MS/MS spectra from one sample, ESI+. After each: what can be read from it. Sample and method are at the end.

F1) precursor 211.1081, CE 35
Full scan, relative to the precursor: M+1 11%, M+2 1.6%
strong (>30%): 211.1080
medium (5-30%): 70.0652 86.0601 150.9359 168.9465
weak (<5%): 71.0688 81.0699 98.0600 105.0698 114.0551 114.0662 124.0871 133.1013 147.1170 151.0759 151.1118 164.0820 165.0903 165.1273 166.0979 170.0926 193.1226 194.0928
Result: C10H15N2O3+; most likely C10H14N2O3 as [M+H]+. No structure assigned. Likely class: Carboxylic acids and derivatives. Retention time: 15.6 min.
Annotated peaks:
70.0652 C4H8N+ (loss of C6H7NO3)
81.0699 C6H9+ (loss of C4H6N2O3)
86.0601 C4H8NO+ (loss of C6H7NO2)
98.0600 C5H8NO+ (loss of C5H7NO2)
114.0551 C5H8NO2+ (loss of C5H7NO)
151.0759 C9H11O2+ (loss of CH4N2O)
211.1080 precursor
Possible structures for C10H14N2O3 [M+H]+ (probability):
0.42 Cyclic-Pro-hyp, O=C1C2CC(O)CN2C(=O)C2CCCN12
0.58 none of these

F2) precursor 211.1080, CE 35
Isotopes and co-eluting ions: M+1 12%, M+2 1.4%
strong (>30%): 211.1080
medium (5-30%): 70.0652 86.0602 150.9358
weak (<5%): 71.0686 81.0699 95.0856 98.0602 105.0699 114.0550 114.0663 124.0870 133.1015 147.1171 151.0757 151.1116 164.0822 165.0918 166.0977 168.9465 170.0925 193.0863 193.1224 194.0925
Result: C10H15N2O3+; most likely C10H14N2O3 as [M+H]+. No structure assigned. Likely class: Carboxylic acids and derivatives. Retention time: 15.7 min.
Annotated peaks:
70.0652 C4H8N+ (loss of C6H7NO3)
86.0602 C4H8NO+ (loss of C6H7NO2)
95.0856 C7H11+ (loss of C3H4N2O3)
98.0602 C5H8NO+ (loss of C5H7NO2)
114.0550 C5H8NO2+ (loss of C5H7NO)
151.0757 C9H11O2+ (loss of CH4N2O)
211.1080 precursor
Possible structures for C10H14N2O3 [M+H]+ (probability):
0.42 Cyclic-Pro-hyp, O=C1C2CC(O)CN2C(=O)C2CCCN12
0.58 none of these

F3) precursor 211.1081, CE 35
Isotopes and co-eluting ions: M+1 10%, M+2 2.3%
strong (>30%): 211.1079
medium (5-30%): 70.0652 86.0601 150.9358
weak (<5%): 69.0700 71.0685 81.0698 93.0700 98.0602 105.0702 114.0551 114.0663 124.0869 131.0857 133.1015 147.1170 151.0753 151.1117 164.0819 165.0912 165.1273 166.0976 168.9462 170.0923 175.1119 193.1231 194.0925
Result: C10H15N2O3+; most likely C10H14N2O3 as [M+H]+. No structure assigned. Likely class: Carboxylic acids and derivatives. Retention time: 15.6 min.
Annotated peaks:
70.0652 C4H8N+ (loss of C6H7NO3)
86.0601 C4H8NO+ (loss of C6H7NO2)
98.0602 C5H8NO+ (loss of C5H7NO2)
105.0702 C8H9+ (loss of C2H6N2O3)
114.0551 C5H8NO2+ (loss of C5H7NO)
151.0753 C9H11O2+ (loss of CH4N2O)
211.1079 precursor
Possible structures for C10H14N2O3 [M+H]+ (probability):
0.42 Cyclic-Pro-hyp, O=C1C2CC(O)CN2C(=O)C2CCCN12
0.58 none of these

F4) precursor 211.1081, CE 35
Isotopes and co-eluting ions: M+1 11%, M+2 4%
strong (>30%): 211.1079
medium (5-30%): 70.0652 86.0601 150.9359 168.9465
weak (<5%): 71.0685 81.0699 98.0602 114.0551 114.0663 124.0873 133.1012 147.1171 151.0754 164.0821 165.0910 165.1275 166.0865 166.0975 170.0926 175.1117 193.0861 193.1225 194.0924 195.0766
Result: C10H15N2O3+; most likely C10H14N2O3 as [M+H]+. No structure assigned. Retention time: 15.5 min.
Annotated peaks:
70.0652 C4H8N+ (loss of C6H7NO3)
86.0601 C4H8NO+ (loss of C6H7NO2)
98.0602 C5H8NO+ (loss of C5H7NO2)
114.0551 C5H8NO2+ (loss of C5H7NO)
151.0754 C9H11O2+ (loss of CH4N2O)
211.1079 precursor
Possible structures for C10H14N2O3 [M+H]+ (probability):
0.42 Cyclic-Pro-hyp, O=C1C2CC(O)CN2C(=O)C2CCCN12
0.58 none of these

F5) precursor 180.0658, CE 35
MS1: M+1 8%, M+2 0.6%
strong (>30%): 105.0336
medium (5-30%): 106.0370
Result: Composition C9H10NO3+; not identified further. Likely class: Benzene and substituted derivatives. Retention time: 15.6 min.
Annotated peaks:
105.0336 C7H5O+ (loss of C2H5NO2)

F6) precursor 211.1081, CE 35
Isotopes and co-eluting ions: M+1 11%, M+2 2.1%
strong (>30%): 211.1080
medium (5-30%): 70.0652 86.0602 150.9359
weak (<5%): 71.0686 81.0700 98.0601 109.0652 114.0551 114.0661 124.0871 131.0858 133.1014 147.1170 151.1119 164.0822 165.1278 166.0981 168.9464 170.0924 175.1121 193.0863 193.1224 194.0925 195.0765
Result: C10H15N2O3+; most likely C10H14N2O3 as [M+H]+. No structure assigned. Likely class: Carboxylic acids and derivatives. Retention time: 15.5 min.
Annotated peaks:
70.0652 C4H8N+ (loss of C6H7NO3)
86.0602 C4H8NO+ (loss of C6H7NO2)
98.0601 C5H8NO+ (loss of C5H7NO2)
114.0551 C5H8NO2+ (loss of C5H7NO)
211.1080 precursor
Possible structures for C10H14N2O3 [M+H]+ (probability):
0.42 Cyclic-Pro-hyp, O=C1C2CC(O)CN2C(=O)C2CCCN12
0.58 none of these

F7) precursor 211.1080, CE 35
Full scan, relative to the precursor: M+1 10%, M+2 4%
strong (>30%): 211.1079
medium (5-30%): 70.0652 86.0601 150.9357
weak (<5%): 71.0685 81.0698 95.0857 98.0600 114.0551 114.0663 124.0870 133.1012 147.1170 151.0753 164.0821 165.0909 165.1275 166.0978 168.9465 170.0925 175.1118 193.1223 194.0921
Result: C10H15N2O3+; most likely C10H14N2O3 as [M+H]+. No structure assigned. Likely class: Carboxylic acids and derivatives. Retention time: 15.6 min.
Annotated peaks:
70.0652 C4H8N+ (loss of C6H7NO3)
81.0698 C6H9+ (loss of C4H6N2O3)
86.0601 C4H8NO+ (loss of C6H7NO2)
98.0600 C5H8NO+ (loss of C5H7NO2)
114.0551 C5H8NO2+ (loss of C5H7NO)
151.0753 C9H11O2+ (loss of CH4N2O)
211.1079 precursor
Possible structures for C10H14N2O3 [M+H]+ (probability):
0.42 Cyclic-Pro-hyp, O=C1C2CC(O)CN2C(=O)C2CCCN12
0.58 none of these

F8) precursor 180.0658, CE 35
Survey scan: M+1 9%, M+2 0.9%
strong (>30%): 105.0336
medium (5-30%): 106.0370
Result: Composition C9H10NO3+; not identified further. Likely class: Benzene and substituted derivatives. Retention time: 15.5 min.
Annotated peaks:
105.0336 C7H5O+ (loss of C2H5NO2)

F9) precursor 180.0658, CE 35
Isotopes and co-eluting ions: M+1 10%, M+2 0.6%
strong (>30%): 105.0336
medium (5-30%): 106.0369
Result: Composition C9H10NO3+; not identified further. Retention time: 15.6 min.
Annotated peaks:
105.0336 C7H5O+ (loss of C2H5NO2)

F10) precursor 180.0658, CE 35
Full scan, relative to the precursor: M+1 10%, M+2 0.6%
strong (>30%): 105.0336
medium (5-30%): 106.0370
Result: Composition C9H10NO3+; not identified further. Likely class: Benzene and substituted derivatives. Retention time: 15.5 min.
Annotated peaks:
105.0336 C7H5O+ (loss of C2H5NO2)

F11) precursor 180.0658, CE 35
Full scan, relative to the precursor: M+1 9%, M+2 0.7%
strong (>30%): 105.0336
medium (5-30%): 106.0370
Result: Composition C9H10NO3+; not identified further. Retention time: 15.6 min.
Annotated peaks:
105.0336 C7H5O+ (loss of C2H5NO2)

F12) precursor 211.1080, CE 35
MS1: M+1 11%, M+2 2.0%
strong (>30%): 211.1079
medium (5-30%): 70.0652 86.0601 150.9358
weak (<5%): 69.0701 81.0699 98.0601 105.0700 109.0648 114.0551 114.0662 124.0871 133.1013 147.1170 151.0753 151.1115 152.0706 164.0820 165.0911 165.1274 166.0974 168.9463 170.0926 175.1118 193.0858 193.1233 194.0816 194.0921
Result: C10H15N2O3+; most likely C10H14N2O3 as [M+H]+. No structure assigned. Likely class: Carboxylic acids and derivatives. Retention time: 15.7 min.
Annotated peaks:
70.0652 C4H8N+ (loss of C6H7NO3)
86.0601 C4H8NO+ (loss of C6H7NO2)
98.0601 C5H8NO+ (loss of C5H7NO2)
105.0700 C8H9+ (loss of C2H6N2O3)
114.0551 C5H8NO2+ (loss of C5H7NO)
151.0753 C9H11O2+ (loss of CH4N2O)
211.1079 precursor
Possible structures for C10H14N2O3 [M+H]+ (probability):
0.42 Cyclic-Pro-hyp, O=C1C2CC(O)CN2C(=O)C2CCCN12
0.58 none of these

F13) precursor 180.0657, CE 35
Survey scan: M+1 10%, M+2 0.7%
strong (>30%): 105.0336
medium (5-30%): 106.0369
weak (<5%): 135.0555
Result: Composition C9H10NO3+; not identified further. Likely class: Benzene and substituted derivatives. Retention time: 15.6 min.
Annotated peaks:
105.0336 C7H5O+ (loss of C2H5NO2)

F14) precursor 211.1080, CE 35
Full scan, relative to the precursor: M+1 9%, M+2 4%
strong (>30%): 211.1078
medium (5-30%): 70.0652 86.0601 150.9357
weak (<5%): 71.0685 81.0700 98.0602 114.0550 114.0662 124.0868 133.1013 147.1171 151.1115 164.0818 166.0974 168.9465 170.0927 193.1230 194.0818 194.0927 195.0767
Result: C10H15N2O3+; most likely C10H14N2O3 as [M+H]+. No structure assigned. Likely class: Carboxylic acids and derivatives. Retention time: 15.6 min.
Annotated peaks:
70.0652 C4H8N+ (loss of C6H7NO3)
86.0601 C4H8NO+ (loss of C6H7NO2)
98.0602 C5H8NO+ (loss of C5H7NO2)
114.0550 C5H8NO2+ (loss of C5H7NO)
195.0767 C9H11N2O3+ (loss of CH4)
211.1078 precursor
Possible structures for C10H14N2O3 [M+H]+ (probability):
0.42 Cyclic-Pro-hyp, O=C1C2CC(O)CN2C(=O)C2CCCN12
0.58 none of these

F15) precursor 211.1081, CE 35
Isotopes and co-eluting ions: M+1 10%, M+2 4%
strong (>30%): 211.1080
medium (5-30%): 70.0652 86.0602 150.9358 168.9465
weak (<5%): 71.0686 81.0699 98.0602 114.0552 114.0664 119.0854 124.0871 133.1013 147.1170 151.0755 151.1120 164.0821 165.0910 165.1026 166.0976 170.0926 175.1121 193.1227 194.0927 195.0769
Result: C10H15N2O3+; most likely C10H14N2O3 as [M+H]+. No structure assigned. Likely class: Carboxylic acids and derivatives. Retention time: 15.6 min.
Annotated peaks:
70.0652 C4H8N+ (loss of C6H7NO3)
81.0699 C6H9+ (loss of C4H6N2O3)
86.0602 C4H8NO+ (loss of C6H7NO2)
98.0602 C5H8NO+ (loss of C5H7NO2)
114.0552 C5H8NO2+ (loss of C5H7NO)
151.0755 C9H11O2+ (loss of CH4N2O)
195.0769 C9H11N2O3+ (loss of CH4)
211.1080 precursor
Possible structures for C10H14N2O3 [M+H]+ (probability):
0.42 Cyclic-Pro-hyp, O=C1C2CC(O)CN2C(=O)C2CCCN12
0.58 none of these

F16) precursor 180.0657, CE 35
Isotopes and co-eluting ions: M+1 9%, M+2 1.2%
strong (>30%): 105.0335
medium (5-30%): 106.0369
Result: Composition C9H10NO3+; not identified further. Likely class: Benzene and substituted derivatives. Retention time: 15.6 min.
Annotated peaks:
105.0335 C7H5O+ (loss of C2H5NO2)

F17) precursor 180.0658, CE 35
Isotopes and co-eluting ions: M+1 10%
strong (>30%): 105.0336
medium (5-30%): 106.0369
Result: Composition C9H10NO3+; not identified further. Likely class: Benzene and substituted derivatives. Retention time: 15.6 min.
Annotated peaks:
105.0336 C7H5O+ (loss of C2H5NO2)

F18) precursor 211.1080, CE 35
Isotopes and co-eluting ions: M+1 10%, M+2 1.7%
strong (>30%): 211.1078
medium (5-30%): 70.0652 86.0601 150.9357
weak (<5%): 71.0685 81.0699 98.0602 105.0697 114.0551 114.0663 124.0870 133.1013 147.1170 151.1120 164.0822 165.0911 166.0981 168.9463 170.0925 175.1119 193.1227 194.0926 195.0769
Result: C10H15N2O3+; most likely C10H14N2O3 as [M+H]+. No structure assigned. Likely class: Carboxylic acids and derivatives. Retention time: 15.5 min.
Annotated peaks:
70.0652 C4H8N+ (loss of C6H7NO3)
86.0601 C4H8NO+ (loss of C6H7NO2)
98.0602 C5H8NO+ (loss of C5H7NO2)
114.0551 C5H8NO2+ (loss of C5H7NO)
211.1078 precursor
Possible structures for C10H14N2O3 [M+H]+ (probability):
0.42 Cyclic-Pro-hyp, O=C1C2CC(O)CN2C(=O)C2CCCN12
0.58 none of these

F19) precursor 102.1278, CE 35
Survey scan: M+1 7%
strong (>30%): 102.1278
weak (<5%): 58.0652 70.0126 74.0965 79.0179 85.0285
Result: C6H16N+; most likely C6H15N as [M+H]+. No structure assigned. Likely class: Organonitrogen compounds. Retention time: 15.7 min.
Annotated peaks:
58.0652 C3H8N+ (loss of C3H8)
74.0965 C4H12N+ (loss of C2H4)
102.1278 precursor
Possible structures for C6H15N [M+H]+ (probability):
0.56 Triethylamine, CCN(CC)CC
0.03 hexylamine, CCCCCCN
0.41 none of these

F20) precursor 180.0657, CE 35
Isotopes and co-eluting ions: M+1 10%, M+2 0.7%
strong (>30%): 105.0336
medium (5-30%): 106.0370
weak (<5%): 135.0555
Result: Composition C9H10NO3+; not identified further. Likely class: Benzene and substituted derivatives. Retention time: 15.6 min.
Annotated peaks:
105.0336 C7H5O+ (loss of C2H5NO2)

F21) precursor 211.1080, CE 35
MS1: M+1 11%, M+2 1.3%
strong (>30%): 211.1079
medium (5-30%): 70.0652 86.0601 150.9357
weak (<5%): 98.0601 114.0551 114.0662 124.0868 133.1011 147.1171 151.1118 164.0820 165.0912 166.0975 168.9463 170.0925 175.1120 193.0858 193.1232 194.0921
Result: C10H15N2O3+; most likely C10H14N2O3 as [M+H]+. No structure assigned. Likely class: Carboxylic acids and derivatives. Retention time: 15.6 min.
Annotated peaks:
70.0652 C4H8N+ (loss of C6H7NO3)
86.0601 C4H8NO+ (loss of C6H7NO2)
98.0601 C5H8NO+ (loss of C5H7NO2)
114.0551 C5H8NO2+ (loss of C5H7NO)
211.1079 precursor
Possible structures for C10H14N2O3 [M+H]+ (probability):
0.42 Cyclic-Pro-hyp, O=C1C2CC(O)CN2C(=O)C2CCCN12
0.58 none of these

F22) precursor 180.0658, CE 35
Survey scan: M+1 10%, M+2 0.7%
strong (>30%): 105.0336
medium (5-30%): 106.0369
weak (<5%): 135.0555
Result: Composition C9H10NO3+; not identified further. Likely class: Benzene and substituted derivatives. Retention time: 15.7 min.
Annotated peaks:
105.0336 C7H5O+ (loss of C2H5NO2)

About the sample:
MS platform: Thermo Orbitrap Exploris 480
This injection: run type: pooled QC; material: Urine; chromatography: Reversed phase; ACQUITY UPLC HSS C18 (100 x 2.1mm,1.8um); sample source: Solvent Mixture
Title: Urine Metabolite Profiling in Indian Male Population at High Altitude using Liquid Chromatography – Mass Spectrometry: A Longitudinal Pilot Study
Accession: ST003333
